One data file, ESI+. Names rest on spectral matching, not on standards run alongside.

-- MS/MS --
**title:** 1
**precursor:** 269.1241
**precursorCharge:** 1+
252.047 <72>
251.113 <558> <C11H15N4O3+>
250.934 <101>
223.118 <384> <C10H15N4O2+>
178.950 <46>
169.058 <47>
156.076 <1000> <C6H10N3O2+>
110.071 <249> <C5H8N3+>
Call: Ion C11H17N4O4+, likely [M+H]+ of C11H16N4O4; structure open. Likely class: Carboxylic acids and derivatives. RT 1.0 min.
Structure candidates for C11H16N4O4 [M+H]+, most likely first: Hydroxyprolyl-Histidine, O=C(O)C(Cc1cnc[nH]1)NC(=O)C1CC(O)CN1: 6% | N-Acetyl-L-carnosine, CC(=O)NCCC(=O)NC(Cc1cnc[nH]1)C(=O)O: 4% | something else: 90%

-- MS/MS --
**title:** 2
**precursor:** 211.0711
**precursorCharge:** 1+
192.203 <43>
192.171 <64>
191.770 <60>
165.065 <1000> <C8H9N2O2+>
143.035 <48>
92.128 <54>
92.117 <53>
92.108 <40>
86.060 <86> <C4H8NO+>
70.065 <175> <C4H8N+>
53.956 <49>
53.945 <65>
53.938 <43>
53.933 <84>
53.926 <69>
53.922 <62>
53.915 <99>
53.909 <54>
53.904 <87>
53.897 <96>
53.892 <46>
Call: Ion C9H11N2O4+, likely [M+H]+ of C9H10N2O4; structure open. Likely class: Carboxylic acids and derivatives. RT 2.0 min.

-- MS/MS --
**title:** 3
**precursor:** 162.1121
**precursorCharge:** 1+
143.034 <76>
103.038 <1000> <C4H7O3+>
102.091 <220> <C5H12NO+>
92.119 <87>
92.101 <70>
92.092 <79>
92.083 <80>
92.079 <76>
92.066 <78>
92.063 <83>
92.054 <85>
85.028 <117> <C4H5O2+>
60.080 <544> <C3H10N+>
53.933 <105>
53.930 <66>
53.922 <121>
53.919 <73>
53.910 <143>
53.905 <90>
53.898 <174>
53.894 <89>
53.892 <83>
Call: The ion is C7H16NO3+. RT 1.1 min.

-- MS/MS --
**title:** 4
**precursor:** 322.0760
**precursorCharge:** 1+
304.065 <1000> <C11H14NO9+>
286.055 <510> <C11H12NO8+>
276.953 <111>
276.071 <303> <C10H14NO8+>
258.060 <181> <C10H12NO7+>
143.030 <40>
92.087 <51>
Call: Ion C11H16NO10+, likely [M+H]+ of C11H15NO10; structure open. Likely class: Carboxylic acids and derivatives. RT 1.3 min.

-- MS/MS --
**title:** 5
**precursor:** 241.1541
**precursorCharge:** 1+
213.159 <49> <C11H21N2O2+>
196.096 <1000> <C10H14NO3+>
168.101 <71> <C9H14NO2+>
144.101 <171> <C7H14NO2+>
128.106 <312> <C7H14NO+>
84.080 <225> <C5H10N+>
Call: The ion is C12H21N2O3+. RT 1.3 min.

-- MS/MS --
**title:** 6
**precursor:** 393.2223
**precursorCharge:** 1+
384.150 <51>
375.212 <985> <C17H31N2O7+>
357.201 <597> <C17H29N2O6+>
341.413 <68>
339.190 <44> <C17H27N2O5+>
309.180 <1000> <C16H25N2O4+>
231.170 <62> <C11H23N2O3+>
Call: Ion C17H33N2O8+, likely [M+H]+ of C17H32N2O8; structure open. RT 4.1 min.

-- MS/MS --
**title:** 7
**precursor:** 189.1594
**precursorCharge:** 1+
130.086 <1000> <C6H12NO2+>
84.080 <125> <C5H10N+>
60.080 <118> <C3H10N+>
Call: The ion is C9H21N2O2+. Likely class: Carboxylic acids and derivatives. RT 0.9 min.
Structure candidates for C9H20N2O2 [M]+, most likely first: Nepsilon,nepsilon,nepsilon-trimethyllysine, C[N+](C)(C)CCCCC(N)C(=O)[O-]: 42% | something else: 58%

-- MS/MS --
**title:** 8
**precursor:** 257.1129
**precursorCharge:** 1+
240.086 <1000> <C11H14NO5+>
196.955 <174>
192.249 <156>
192.180 <62>
192.157 <75>
192.131 <59>
192.114 <66>
192.101 <146>
158.912 <186>
143.032 <128>
125.071 <339> <C6H9N2O+>
108.043 <74> <C6H6NO+>
92.129 <104>
92.122 <83>
92.107 <70>
92.095 <72>
92.084 <95>
92.078 <115>
92.069 <76>
92.059 <115>
92.052 <70>
70.921 <89>
Call: The ion is C11H17N2O5+. RT 1.1 min.

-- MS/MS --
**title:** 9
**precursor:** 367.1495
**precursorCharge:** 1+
350.122 <147> <C17H20NO7+>
349.139 <285> <C17H21N2O6+>
343.327 <55>
341.343 <170>
332.114 <54>
331.129 <205> <C17H19N2O5+>
313.119 <67>
296.090 <79>
276.122 <78>
271.107 <250>
254.081 <109>
247.107 <1000> <C13H15N2O3+>
230.081 <173> <C13H12NO3+>
229.097 <871> <C13H13N2O2+>
205.097 <97> <C11H13N2O2+>
202.086 <83>
192.204 <74>
188.071 <97>
144.080 <95> <C10H10N+>
143.034 <54>
92.109 <57>
92.096 <68>
Call: [M+H]+ of C17H22N2O7. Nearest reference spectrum Tryptophan 2-C-mannoside, NC(Cc1c(C2OC(CO)C(O)C(O)C2O)[nH]c2ccccc12)C(=O)O; the fit is partial, so an isomer is as likely. (Indoles and derivatives). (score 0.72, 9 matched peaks). RT 2.0 min.

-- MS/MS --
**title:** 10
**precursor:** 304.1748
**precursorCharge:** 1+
245.101 <474> <C11H17O6+>
227.091 <1000> <C11H15O5+>
143.070 <310> <C7H11O3+>
125.059 <517> <C7H9O2+>
115.075 <43> <C6H11O2+>
97.064 <58> <C6H9O+>
Call: The ion is C14H26NO6+. RT 3.8 min.

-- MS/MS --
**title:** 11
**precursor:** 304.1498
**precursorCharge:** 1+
286.139 <1000> <C12H20N3O5+>
268.128 <343> <C12H18N3O4+>
262.847 <46>
258.144 <157> <C11H20N3O4+>
245.100 <45> <C11H17O6+>
241.117 <46> <C11H17N2O4+>
240.133 <285> <C11H18N3O3+>
227.090 <96> <C11H15O5+>
192.168 <40>
192.091 <67>
191.774 <53>
173.056 <134> <C6H9N2O4+>
145.060 <60> <C5H9N2O3+>
143.040 <53>
132.101 <108> <C6H14NO2+>
92.123 <48>
92.089 <52>
92.083 <41>
92.076 <70>
92.049 <40> <C6H6N+>
Call: Ion C12H22N3O6+, likely [M+H]+ of C12H21N3O6; structure open. RT 3.8 min.

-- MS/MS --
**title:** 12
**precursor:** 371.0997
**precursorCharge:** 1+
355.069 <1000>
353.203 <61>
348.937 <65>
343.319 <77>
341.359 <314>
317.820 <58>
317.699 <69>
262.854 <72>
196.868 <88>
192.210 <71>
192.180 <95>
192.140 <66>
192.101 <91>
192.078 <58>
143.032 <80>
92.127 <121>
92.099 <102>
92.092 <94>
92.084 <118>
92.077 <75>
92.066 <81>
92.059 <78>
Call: No annotation. RT 1.2 min.

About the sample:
Species: Homo sapiens
MS platform: LTQ Orbitrap
Material: urine
Method: positive ionization, DDA, LTQ Orbitrap
Time: 120 min
Treatment: blueberry (Vaccinium corymbosum) supplement
Data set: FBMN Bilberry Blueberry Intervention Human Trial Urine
